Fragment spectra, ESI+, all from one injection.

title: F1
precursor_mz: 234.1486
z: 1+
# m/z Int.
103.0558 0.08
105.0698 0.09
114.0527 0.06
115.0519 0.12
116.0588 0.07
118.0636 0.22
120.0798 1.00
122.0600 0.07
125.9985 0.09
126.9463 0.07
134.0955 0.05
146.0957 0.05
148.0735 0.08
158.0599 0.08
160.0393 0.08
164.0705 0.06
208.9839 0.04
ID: Composition C14H20NO2+; not identified further. Eluted at 4.3 min.
Peak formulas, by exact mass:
  164.0705: C9H10NO2+ (loss of C5H10)
  146.0957: C10H12N+ (loss of C4H8O2)
  134.0955: C9H12N+ (loss of C5H8O2)
  122.0600: C7H8NO+ (loss of C7H12O)
  120.0798: C8H10N+ (loss of C6H10O2)
  118.0636: C8H8N+ (loss of C6H12O2)
  105.0698: C8H9+ (loss of C6H11NO2)

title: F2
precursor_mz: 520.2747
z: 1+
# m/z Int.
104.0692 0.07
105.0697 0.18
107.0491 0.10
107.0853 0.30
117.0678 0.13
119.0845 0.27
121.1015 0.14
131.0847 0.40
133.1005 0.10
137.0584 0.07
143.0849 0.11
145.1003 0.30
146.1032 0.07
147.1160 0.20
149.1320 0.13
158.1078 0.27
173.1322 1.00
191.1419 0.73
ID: Likely formula C24H38O11 ([M+NH4]+, ion C24H42NO11+). Eluted at 4.4 min.
Peak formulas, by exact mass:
  191.1419: C13H19O+
  173.1322: C13H17+
  149.1320: C11H17+
  147.1160: C11H15+
  145.1003: C11H13+
  143.0849: C11H11+
  137.0584: C8H9O2+
  133.1005: C10H13+
  131.0847: C10H11+
  121.1015: C9H13+
  119.0845: C9H11+
  107.0853: C8H11+
  107.0491: C7H7O+
  105.0697: C8H9+
Chance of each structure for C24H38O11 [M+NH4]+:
  CC(=O)C=CC1=C(C)C(OC2OC(COC3OCC(O)C(O)C3O)C(O)C(O)C2O)CCC1(C)C 10%
  none of these 90%

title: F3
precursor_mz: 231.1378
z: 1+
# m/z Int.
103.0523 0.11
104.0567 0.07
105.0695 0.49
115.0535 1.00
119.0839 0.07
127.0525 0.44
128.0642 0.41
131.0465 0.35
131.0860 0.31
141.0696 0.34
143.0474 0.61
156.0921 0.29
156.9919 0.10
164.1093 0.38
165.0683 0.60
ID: Composition C15H19O2+; not identified further. Class: Prenol lipids. Eluted at 4.5 min.
Peak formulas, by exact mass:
  165.0683: C13H9+ (loss of C2H10O2)
  143.0474: C10H7O+ (loss of C5H12O)
  141.0696: C11H9+ (loss of C4H10O2)
  131.0860: C10H11+ (loss of C5H8O2)
  127.0525: C10H7+ (loss of C5H12O2)
  119.0839: C9H11+ (loss of C6H8O2)
  115.0535: C9H7+ (loss of C6H12O2)
  105.0695: C8H9+ (loss of C7H10O2)
Chance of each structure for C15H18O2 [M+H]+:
  Dehydrocostus lactone, C=C1C(=O)OC2C1CCC(=C)C1CCC(=C)C12 30%
  none of these 70%

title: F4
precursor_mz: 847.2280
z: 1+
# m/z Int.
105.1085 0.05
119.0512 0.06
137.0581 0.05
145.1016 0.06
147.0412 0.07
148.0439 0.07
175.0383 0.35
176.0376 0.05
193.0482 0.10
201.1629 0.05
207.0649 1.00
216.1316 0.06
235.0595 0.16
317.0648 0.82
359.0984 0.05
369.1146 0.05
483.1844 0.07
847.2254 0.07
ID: Likely formula C39H42O21 ([M+H]+, ion C39H43O21+). Class: Flavonoids. Eluted at 4.8 min.
Peak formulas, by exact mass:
  847.2254: precursor
  483.1844: C23H31O11+
  369.1146: C17H21O9+
  359.0984: C15H19O10+
  317.0648: C16H13O7+
  235.0595: C12H11O5+
  207.0649: C11H11O4+
  201.1629: C15H21+
  193.0482: C10H9O4+
  175.0383: C10H7O3+
  145.1016: C11H13+
  137.0581: C8H9O2+
Chance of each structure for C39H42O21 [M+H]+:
  COc1cc(-c2oc3cc(O)cc(O)c3c(=O)c2OC2OC(CO)C(O)C(O)C2OC2OC(COC(=O)C=Cc3cc(OC)c(O)c(OC)c3)C(O)C(O)C2O)ccc1O (in silico) 11%
  isorhamnetin 3-(6''-(E)-sinapoylsophoroside), COc1cc(-c2oc3cc(O)cc(O)c3c(=O)c2OC2OC(COC(=O)C=Cc3cc(OC)c(O)c(OC)c3)C(O)C(O)C2OC2OC(CO)C(O)C(O)C2O)ccc1O 9%
  none of these 80%

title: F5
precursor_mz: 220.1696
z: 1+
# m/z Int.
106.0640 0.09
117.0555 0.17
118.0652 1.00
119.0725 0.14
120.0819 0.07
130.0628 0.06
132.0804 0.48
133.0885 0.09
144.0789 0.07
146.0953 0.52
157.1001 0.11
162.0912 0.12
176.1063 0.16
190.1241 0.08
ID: Likely formula C14H21NO ([M+H]+, ion C14H22NO+). Eluted at 4.9 min.
Peak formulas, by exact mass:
  176.1063: C11H14NO+ (loss of C3H8)
  162.0912: C10H12NO+ (loss of C4H10)
  157.1001: C12H13+ (loss of C2H9NO)
  146.0953: C10H12N+ (loss of C4H10O)
  132.0804: C9H10N+ (loss of C5H12O)
  118.0652: C8H8N+ (loss of C6H14O)
  106.0640: C7H8N+ (loss of C7H14O)

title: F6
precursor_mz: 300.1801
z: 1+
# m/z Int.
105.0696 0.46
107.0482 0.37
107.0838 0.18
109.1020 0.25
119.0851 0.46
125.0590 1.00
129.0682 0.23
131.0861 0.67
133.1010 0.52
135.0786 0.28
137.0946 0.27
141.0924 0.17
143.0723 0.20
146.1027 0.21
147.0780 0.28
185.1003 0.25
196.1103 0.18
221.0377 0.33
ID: Likely formula C15H22O5 ([M+NH4]+, ion C15H26NO5+). Eluted at 5.0 min.
Peak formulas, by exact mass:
  196.1103: C14H14N+ (loss of CH12O5)
  137.0946: C9H13O+ (loss of C6H13NO4)
  135.0786: C9H11O+ (loss of C6H15NO4)
  133.1010: C10H13+ (loss of C5H13NO5)
  131.0861: C10H11+ (loss of C5H15NO5)
  129.0682: C10H9+ (loss of C5H17NO5)
  125.0590: C7H9O2+ (loss of C8H17NO3)
  119.0851: C9H11+ (loss of C6H15NO5)
  109.1020: C8H13+ (loss of C7H13NO5)
  107.0838: C8H11+ (loss of C7H15NO5)
  107.0482: C7H7O+ (loss of C8H19NO4)
  105.0696: C8H9+ (loss of C7H17NO5)

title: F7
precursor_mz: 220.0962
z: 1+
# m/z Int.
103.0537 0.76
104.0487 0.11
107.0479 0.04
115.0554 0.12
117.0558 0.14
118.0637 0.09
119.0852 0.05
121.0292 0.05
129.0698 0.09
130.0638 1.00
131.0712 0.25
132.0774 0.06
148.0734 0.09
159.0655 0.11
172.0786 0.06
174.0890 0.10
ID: Composition C12H14NO3+; not identified further. Eluted at 5.2 min.
Peak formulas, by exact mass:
  131.0712: C6H11O3+ (loss of C6H3N)
  130.0638: C9H8N+ (loss of C3H6O3)
  129.0698: C10H9+ (loss of C2H5NO3)
  121.0292: C7H5O2+ (loss of C5H9NO)
  119.0852: C9H11+ (loss of C3H3NO3)
  118.0637: C8H8N+ (loss of C4H6O3)
  107.0479: C7H7O+ (loss of C5H7NO2)
  104.0487: C7H6N+ (loss of C5H8O3)
  103.0537: C8H7+ (loss of C4H7NO3)

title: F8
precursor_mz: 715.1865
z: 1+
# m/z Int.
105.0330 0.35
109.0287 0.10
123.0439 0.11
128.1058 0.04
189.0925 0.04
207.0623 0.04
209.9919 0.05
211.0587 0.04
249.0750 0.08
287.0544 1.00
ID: Composition C34H35O17+; not identified further. Class: Flavonoids. Eluted at 5.6 min.
Peak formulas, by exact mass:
  287.0544: C15H11O6+
  249.0750: C13H13O5+
  211.0587: C10H11O5+
  123.0439: C7H7O2+
  109.0287: C6H5O2+
  105.0330: C7H5O+

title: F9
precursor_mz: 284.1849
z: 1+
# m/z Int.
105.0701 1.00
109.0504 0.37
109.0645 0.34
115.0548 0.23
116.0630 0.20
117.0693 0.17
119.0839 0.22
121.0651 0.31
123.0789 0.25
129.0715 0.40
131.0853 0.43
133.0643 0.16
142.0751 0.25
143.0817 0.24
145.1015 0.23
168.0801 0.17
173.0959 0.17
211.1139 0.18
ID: Likely formula C15H22O4 ([M+NH4]+, ion C15H26NO4+). Eluted at 5.7 min.
Peak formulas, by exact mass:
  173.0959: C12H13O+ (loss of C3H13NO3)
  168.0801: C12H10N+ (loss of C3H16O4)
  145.1015: C11H13+ (loss of C4H13NO4)
  133.0643: C9H9O+ (loss of C6H17NO3)
  131.0853: C10H11+ (loss of C5H15NO4)
  123.0789: C8H11O+ (loss of C7H15NO3)
  121.0651: C8H9O+ (loss of C7H17NO3)
  119.0839: C9H11+ (loss of C6H15NO4)
  117.0693: C9H9+ (loss of C6H17NO4)
  115.0548: C9H7+ (loss of C6H19NO4)
  109.0645: C7H9O+ (loss of C8H17NO3)
  109.0504: C3H9O4+ (loss of C12H17N)
  105.0701: C8H9+ (loss of C7H17NO4)

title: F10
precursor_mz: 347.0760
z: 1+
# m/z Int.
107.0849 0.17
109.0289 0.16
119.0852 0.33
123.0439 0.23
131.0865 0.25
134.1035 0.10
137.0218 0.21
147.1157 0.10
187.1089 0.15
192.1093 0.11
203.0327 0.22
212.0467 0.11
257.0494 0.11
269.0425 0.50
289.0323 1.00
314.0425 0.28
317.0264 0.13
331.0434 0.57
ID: Axillarin, COc1c(O)cc2oc(-c3ccc(O)c(O)c3)c(OC)c(=O)c2c1O or a close isomer (C17H14O8, [M+H]+). Eluted at 6.3 min.
Peak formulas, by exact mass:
  331.0434: C16H11O8+ (loss of CH4)
  317.0264: C15H9O8+ (loss of C2H6)
  289.0323: C14H9O7+ (loss of C3H6O)
  269.0425: C15H9O5+ (loss of C2H6O3)
  203.0327: C11H7O4+ (loss of C6H8O4)
  137.0218: C7H5O3+
  131.0865: C10H11+
  123.0439: C7H7O2+
  119.0852: C9H11+
  109.0289: C6H5O2+
Chance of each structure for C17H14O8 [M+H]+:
  Axillarin, COc1c(O)cc2oc(-c3ccc(O)c(O)c3)c(OC)c(=O)c2c1O 45%
  3',4',5,6-Tetrahydroxy-3,7-dimethoxyflavone, COc1cc2oc(-c3ccc(O)c(O)c3)c(OC)c(=O)c2c(O)c1O 18%
  3',5',5,7-tetrahydroxy-3,6-dimethoxyflavone, COc1c(O)cc2oc(-c3cc(O)cc(O)c3)c(OC)c(=O)c2c1O 5%
  Eupatolitin, COc1cc2oc(-c3ccc(O)c(O)c3)c(O)c(=O)c2c(O)c1OC 4%
  none of these 28%

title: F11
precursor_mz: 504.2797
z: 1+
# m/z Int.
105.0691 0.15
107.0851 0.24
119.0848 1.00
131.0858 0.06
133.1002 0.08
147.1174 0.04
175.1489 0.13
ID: Likely formula C24H38O10 ([M+NH4]+, ion C24H42NO10+). Eluted at 6.9 min.
Peak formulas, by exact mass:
  175.1489: C13H19+
  147.1174: C11H15+
  133.1002: C10H13+
  131.0858: C10H11+
  119.0848: C9H11+
  107.0851: C8H11+
  105.0691: C8H9+

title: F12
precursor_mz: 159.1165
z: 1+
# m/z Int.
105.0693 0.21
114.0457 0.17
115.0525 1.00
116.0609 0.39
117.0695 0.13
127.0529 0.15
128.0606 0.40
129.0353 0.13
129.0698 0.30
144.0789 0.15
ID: Composition C12H15+; not identified further. Eluted at 7.4 min.
Peak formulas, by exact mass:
  129.0698: C10H9+ (loss of C2H6)
  117.0695: C9H9+ (loss of C3H6)
  115.0525: C9H7+ (loss of C3H8)
  105.0693: C8H9+ (loss of C4H6)

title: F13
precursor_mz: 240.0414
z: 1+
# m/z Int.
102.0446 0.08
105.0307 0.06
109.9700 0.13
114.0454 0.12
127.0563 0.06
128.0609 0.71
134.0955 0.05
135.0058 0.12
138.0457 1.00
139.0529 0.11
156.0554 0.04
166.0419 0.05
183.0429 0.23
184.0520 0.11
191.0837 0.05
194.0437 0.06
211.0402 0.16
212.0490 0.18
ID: Level 4: C7H8F3N3OS | [M+H]+. Eluted at 7.4 min.
Peak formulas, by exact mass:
  166.0419: C7H8N3S+ (loss of HF3O)
  156.0554: C6H7FN3O+ (loss of CH2F2S)
  128.0609: C5H7FN3+ (loss of C2H2F2OS)
  114.0454: C4H5FN3+ (loss of C3H4F2OS)
  109.9700: C4NOS+ (loss of C3H9F3N2)
  102.0446: C3H5FN3+ (loss of C4H4F2OS)

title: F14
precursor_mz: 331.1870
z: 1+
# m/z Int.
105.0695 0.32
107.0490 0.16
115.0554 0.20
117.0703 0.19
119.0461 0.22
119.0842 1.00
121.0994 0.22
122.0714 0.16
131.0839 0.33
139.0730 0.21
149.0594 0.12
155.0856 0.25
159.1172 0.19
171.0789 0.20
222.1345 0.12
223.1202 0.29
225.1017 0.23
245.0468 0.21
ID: Composition C18H28NaO4+; not identified further. This ion alone may not settle the call. Eluted at 7.6 min.
Peak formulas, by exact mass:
  159.1172: C12H15+ (loss of C6H13NaO4)
  155.0856: C12H11+ (loss of C6H17NaO4)
  149.0594: C9H9O2+ (loss of C9H19NaO2)
  139.0730: C6H12NaO2+ (loss of C12H16O2)
  119.0842: C9H11+
  119.0461: C6H8NaO+
  117.0703: C9H9+
  107.0490: C7H7O+
  105.0695: C8H9+

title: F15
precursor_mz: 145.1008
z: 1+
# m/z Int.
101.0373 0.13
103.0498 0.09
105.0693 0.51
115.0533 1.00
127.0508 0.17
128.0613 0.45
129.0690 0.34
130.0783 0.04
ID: Composition C11H13+; not identified further. Eluted at 7.6 min.
Peak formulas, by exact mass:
  129.0690: C10H9+ (loss of CH4)
  115.0533: C9H7+ (loss of C2H6)
  105.0693: C8H9+ (loss of C3H4)
  101.0373: C8H5+ (loss of C3H8)

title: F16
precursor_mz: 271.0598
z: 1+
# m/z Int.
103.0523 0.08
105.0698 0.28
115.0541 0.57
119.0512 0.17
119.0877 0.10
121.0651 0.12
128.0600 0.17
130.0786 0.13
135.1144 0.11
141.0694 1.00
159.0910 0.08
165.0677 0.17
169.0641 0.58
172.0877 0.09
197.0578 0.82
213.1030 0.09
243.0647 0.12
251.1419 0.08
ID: Composition C15H11O5+; not identified further. Eluted at 7.8 min.
Peak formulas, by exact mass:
  243.0647: C14H11O4+ (loss of CO)
  197.0578: C13H9O2+ (loss of C2H2O3)
  169.0641: C12H9O+ (loss of C3H2O4)
  141.0694: C11H9+ (loss of C4H2O5)
  115.0541: C9H7+ (loss of C6H4O5)

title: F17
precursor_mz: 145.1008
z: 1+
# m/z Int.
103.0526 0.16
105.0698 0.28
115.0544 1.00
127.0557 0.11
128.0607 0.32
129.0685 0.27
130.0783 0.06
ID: Composition C11H13+; not identified further. Eluted at 8.2 min.
Peak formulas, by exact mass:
  129.0685: C10H9+ (loss of CH4)
  115.0544: C9H7+ (loss of C2H6)
  105.0698: C8H9+ (loss of C3H4)
  103.0526: C8H7+ (loss of C3H6)

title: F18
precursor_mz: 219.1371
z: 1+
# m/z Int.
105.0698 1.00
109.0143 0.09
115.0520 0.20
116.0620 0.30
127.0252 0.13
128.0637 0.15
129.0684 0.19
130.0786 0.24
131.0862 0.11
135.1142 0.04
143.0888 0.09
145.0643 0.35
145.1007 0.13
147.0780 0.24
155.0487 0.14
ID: Composition C14H19O2+; not identified further. Eluted at 8.2 min.
Peak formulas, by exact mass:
  145.1007: C11H13+ (loss of C3H6O2)
  145.0643: C10H9O+ (loss of C4H10O)
  131.0862: C10H11+ (loss of C4H8O2)
  129.0684: C10H9+ (loss of C4H10O2)
  105.0698: C8H9+ (loss of C6H10O2)
Chance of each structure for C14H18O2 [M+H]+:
  Pterosin B, Cc1cc2c(c(C)c1CCO)C(=O)C(C)C2 9%
  10-Epi-8-deoxy-cumambrin B, C=C1C(=O)OC2C1CCCC1CC=C(C)C12 4%
  none of these 87%

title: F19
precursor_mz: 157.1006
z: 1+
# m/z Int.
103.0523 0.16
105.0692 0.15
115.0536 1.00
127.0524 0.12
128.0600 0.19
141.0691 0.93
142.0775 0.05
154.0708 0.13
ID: Composition C12H13+; not identified further. Eluted at 8.3 min.
Peak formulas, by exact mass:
  141.0691: C11H9+ (loss of CH4)
  127.0524: C10H7+ (loss of C2H6)
  115.0536: C9H7+ (loss of C3H6)
  105.0692: C8H9+ (loss of C4H4)

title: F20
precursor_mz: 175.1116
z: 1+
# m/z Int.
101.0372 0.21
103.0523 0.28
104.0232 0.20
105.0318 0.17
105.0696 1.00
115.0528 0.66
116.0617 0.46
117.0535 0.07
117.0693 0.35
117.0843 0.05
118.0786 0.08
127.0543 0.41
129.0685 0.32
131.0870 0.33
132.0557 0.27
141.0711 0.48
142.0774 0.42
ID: Composition C12H15O+; not identified further. Eluted at 8.3 min.
Peak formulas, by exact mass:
  129.0685: C10H9+ (loss of C2H6O)
  127.0543: C10H7+ (loss of C2H8O)
  117.0693: C9H9+ (loss of C3H6O)
  115.0528: C9H7+ (loss of C3H8O)
  105.0696: C8H9+ (loss of C4H6O)
  105.0318: C7H5O+ (loss of C5H10)
  101.0372: C8H5+ (loss of C4H10O)

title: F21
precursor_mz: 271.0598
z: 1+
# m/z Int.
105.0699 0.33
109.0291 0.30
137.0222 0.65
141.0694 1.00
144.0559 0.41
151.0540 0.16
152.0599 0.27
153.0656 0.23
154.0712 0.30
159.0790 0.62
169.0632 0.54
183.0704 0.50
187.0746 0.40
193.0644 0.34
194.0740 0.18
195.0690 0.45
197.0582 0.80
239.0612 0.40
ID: Composition C15H11O5+; not identified further. Eluted at 8.3 min.
Peak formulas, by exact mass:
  197.0582: C13H9O2+ (loss of C2H2O3)
  193.0644: C14H9O+ (loss of CH2O4)
  187.0746: C12H11O2+ (loss of C3O3)
  169.0632: C12H9O+ (loss of C3H2O4)
  151.0540: C12H7+ (loss of C3H4O5)
  141.0694: C11H9+ (loss of C4H2O5)
  137.0222: C7H5O3+ (loss of C8H6O2)
  109.0291: C6H5O2+ (loss of C9H6O3)

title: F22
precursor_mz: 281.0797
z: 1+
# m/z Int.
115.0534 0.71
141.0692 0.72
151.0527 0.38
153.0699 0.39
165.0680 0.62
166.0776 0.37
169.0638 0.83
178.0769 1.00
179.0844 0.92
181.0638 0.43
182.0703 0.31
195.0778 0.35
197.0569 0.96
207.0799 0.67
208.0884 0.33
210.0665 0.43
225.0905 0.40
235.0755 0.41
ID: Likely formula C17H12O4 ([M+H]+, ion C17H13O4+). Eluted at 8.5 min.
Peak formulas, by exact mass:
  235.0755: C16H11O2+ (loss of CH2O2)
  225.0905: C15H13O2+ (loss of C2O2)
  207.0799: C15H11O+ (loss of C2H2O3)
  181.0638: C13H9O+ (loss of C4H4O3)
  179.0844: C14H11+ (loss of C3H2O4)
  169.0638: C12H9O+ (loss of C5H4O3)
  165.0680: C13H9+ (loss of C4H4O4)
  153.0699: C12H9+ (loss of C5H4O4)
  151.0527: C12H7+ (loss of C5H6O4)
  141.0692: C11H9+ (loss of C6H4O4)
  115.0534: C9H7+ (loss of C8H6O4)

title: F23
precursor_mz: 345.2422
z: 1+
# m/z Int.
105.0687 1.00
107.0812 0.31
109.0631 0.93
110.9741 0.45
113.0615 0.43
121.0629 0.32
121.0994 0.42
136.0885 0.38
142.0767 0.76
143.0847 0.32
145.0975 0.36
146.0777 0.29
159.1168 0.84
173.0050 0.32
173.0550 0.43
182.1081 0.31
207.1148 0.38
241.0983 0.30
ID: Composition C22H33O3+; not identified further. Eluted at 8.5 min.
Peak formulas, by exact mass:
  159.1168: C12H15+ (loss of C10H18O3)
  143.0847: C11H11+
  121.0994: C9H13+
  109.0631: C7H9O+
  105.0687: C8H9+
Chance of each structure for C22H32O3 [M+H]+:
  Metenolone acetate, CC(=O)OC1CCC2C3CCC4CC(=O)C=C(C)C4(C)C3CCC12C 23%
  CCC1CC2C3CCC4=CC(=O)CCC4C3CCC2(C)C1C(=O)CO 5%
  none of these 72%

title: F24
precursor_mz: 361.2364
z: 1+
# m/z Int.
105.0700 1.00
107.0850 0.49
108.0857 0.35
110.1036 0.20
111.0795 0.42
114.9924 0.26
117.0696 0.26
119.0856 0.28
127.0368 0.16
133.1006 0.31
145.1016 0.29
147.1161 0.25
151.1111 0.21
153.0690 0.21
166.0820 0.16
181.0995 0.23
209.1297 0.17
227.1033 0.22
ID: Composition C22H33O4+; not identified further. Eluted at 8.6 min.
Peak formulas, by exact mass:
  181.0995: C14H13+ (loss of C8H20O4)
  153.0690: C12H9+
  151.1111: C10H15O+
  147.1161: C11H15+
  145.1016: C11H13+
  133.1006: C10H13+
  119.0856: C9H11+
  117.0696: C9H9+
  111.0795: C7H11O+
  107.0850: C8H11+
  105.0700: C8H9+

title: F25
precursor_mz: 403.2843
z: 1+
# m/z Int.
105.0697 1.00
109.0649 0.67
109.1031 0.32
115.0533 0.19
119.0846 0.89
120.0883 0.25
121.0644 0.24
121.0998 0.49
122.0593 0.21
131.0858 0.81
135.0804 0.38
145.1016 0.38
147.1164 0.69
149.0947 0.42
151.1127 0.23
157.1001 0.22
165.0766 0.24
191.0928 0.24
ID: Composition C25H39O4+; not identified further. Eluted at 8.8 min.
Peak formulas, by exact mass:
  157.1001: C12H13+
  149.0947: C10H13O+
  147.1164: C11H15+
  145.1016: C11H13+
  135.0804: C9H11O+
  131.0858: C10H11+
  121.0998: C9H13+
  121.0644: C8H9O+
  119.0846: C9H11+
  115.0533: C9H7+
  109.0649: C7H9O+
  105.0697: C8H9+

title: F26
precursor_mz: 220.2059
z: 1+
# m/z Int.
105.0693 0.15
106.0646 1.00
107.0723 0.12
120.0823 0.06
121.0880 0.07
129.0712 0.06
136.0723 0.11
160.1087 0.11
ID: Composition C15H26N+; not identified further. Eluted at 8.9 min.
Peak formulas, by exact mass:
  106.0646: C7H8N+ (loss of C8H18)
  105.0693: C8H9+ (loss of C7H17N)

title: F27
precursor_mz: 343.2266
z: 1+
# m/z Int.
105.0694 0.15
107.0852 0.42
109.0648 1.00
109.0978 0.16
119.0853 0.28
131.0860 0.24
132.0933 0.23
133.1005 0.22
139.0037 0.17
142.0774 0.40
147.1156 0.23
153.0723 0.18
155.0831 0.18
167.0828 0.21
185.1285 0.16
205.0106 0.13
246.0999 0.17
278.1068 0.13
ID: Composition C22H31O3+; not identified further. Eluted at 8.9 min.
Peak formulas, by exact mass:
  147.1156: C11H15+ (loss of C11H16O3)
  133.1005: C10H13+
  131.0860: C10H11+
  119.0853: C9H11+
  109.0648: C7H9O+
  107.0852: C8H11+
  105.0694: C8H9+

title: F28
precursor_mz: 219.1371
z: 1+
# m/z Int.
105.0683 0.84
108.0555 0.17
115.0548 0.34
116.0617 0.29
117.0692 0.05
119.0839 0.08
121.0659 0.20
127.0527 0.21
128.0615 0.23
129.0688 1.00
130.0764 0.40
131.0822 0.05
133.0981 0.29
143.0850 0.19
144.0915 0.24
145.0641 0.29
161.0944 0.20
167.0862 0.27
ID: Composition C14H19O2+; not identified further. Eluted at 9.0 min.
Peak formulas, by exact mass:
  167.0862: C13H11+ (loss of CH8O2)
  161.0944: C11H13O+ (loss of C3H6O)
  145.0641: C10H9O+ (loss of C4H10O)
  143.0850: C11H11+ (loss of C3H8O2)
  129.0688: C10H9+ (loss of C4H10O2)
  119.0839: C9H11+ (loss of C5H8O2)
  117.0692: C9H9+ (loss of C5H10O2)
  115.0548: C9H7+ (loss of C5H12O2)
  105.0683: C8H9+ (loss of C6H10O2)
Chance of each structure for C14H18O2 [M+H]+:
  3-acetyl-6,10-dimethylspiro[4.5]deca-3,9-dien-8-one, CC(=O)C1=CC2(CC1)C(C)=CC(=O)CC2C 19%
  Pterosin B, Cc1cc2c(c(C)c1CCO)C(=O)C(C)C2 7%
  CC(=O)C1=CC2(C)C(=CC(=O)CC2C)CC1 4%
  none of these 70%

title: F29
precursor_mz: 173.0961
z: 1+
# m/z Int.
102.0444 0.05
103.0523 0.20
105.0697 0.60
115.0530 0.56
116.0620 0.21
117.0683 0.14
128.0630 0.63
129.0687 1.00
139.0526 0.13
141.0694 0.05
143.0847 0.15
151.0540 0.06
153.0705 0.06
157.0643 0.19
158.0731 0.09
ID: Composition C12H13O+; not identified further. Eluted at 9.0 min.
Peak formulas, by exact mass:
  157.0643: C11H9O+ (loss of CH4)
  143.0847: C11H11+ (loss of CH2O)
  141.0694: C11H9+ (loss of CH4O)
  139.0526: C11H7+ (loss of CH6O)
  129.0687: C10H9+ (loss of C2H4O)
  117.0683: C9H9+ (loss of C3H4O)
  115.0530: C9H7+ (loss of C3H6O)
  105.0697: C8H9+ (loss of C4H4O)

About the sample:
Organism or sample type: Oldenlandia diffusa
Instrument: 6545 Q-TOF LC/MS
Preparation in this study: 50% ethanol extract; LC-Q-TOF (Agilent 6545), positive ion mode, data-dependent acquisition.
Extract: 50% ethanol
Material: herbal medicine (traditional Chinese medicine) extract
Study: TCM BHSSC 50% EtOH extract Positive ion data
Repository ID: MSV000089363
